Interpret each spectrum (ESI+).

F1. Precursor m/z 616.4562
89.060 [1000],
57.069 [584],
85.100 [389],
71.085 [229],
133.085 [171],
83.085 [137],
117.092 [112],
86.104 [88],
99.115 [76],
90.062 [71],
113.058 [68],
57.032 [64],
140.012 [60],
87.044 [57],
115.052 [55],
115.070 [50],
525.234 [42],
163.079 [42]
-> Ion C30H66NO11+, likely [M+NH4]+ of C30H62O11; structure open. Likely class: Organooxygen compounds. Elutes at 2.3 min.
Peaks:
57.032: C3H5O+
57.069: C4H9+
71.085: C5H11+
83.085: C6H11+
85.100: C6H13+
87.044: C4H7O2+
89.060: C4H9O2+
99.115: C7H15+
113.058: C6H9O2+
115.052: C9H7+
117.092: C6H13O2+
133.085: C6H13O3+
Chance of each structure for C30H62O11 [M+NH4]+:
CCCCCCCCCCOCCOCCOCCOCCOCCOCCOCCOCCOCCOCCO, p=46%
none of these, p=54%

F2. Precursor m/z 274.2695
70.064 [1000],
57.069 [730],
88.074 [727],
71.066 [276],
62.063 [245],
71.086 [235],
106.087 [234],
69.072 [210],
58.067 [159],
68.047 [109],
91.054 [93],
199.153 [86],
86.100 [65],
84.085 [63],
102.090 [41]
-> Ion formula C16H36NO2+; adduct and structure open. Elutes at 2.0 min.
Peaks:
57.069: C4H9+
70.064: C4H8N+
71.086: C5H11+
88.074: C4H10NO+
102.090: C5H12NO+
106.087: C4H12NO2+
Chance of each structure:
Lauryldiethanolamine, CCCCCCCCCCCCN(CCO)CCO as [M+H]+, p=32%
2-[2-ethyldecyl(2-hydroxyethyl)amino]ethanol, CCCCCCCCC(CC)CN(CCO)CCO as [M+H]+, p=5%
Palmitic acid, CCCCCCCCCCCCCCCC(=O)O as [M+NH4]+, p=4%
none of these, p=59%

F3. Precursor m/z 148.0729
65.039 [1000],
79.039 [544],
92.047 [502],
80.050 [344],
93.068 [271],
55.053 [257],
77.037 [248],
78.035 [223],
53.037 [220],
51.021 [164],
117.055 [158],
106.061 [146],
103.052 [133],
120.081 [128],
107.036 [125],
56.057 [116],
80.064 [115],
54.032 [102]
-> Ion formula C7H11NNaO+; adduct and structure open. Another ion of the same compound would help confirm this. Elutes at 1.6 min.
Peaks:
55.053: C4H7+
65.039: C5H5+
80.050: C5H6N+
92.047: C4H7NNa+
106.061: C5H9NNa+

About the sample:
Species: Antarctic bacteria
Instrument: Agilent QTOF
Study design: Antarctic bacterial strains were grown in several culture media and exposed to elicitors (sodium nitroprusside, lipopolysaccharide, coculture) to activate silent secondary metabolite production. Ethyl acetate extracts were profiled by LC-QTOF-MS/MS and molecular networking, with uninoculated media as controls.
Medium: M2
Treatment: sodium nitroprusside (SNP)
Data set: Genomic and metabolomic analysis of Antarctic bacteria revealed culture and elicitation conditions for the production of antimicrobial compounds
Tags: Metabolome, Antarctic, Bacteria
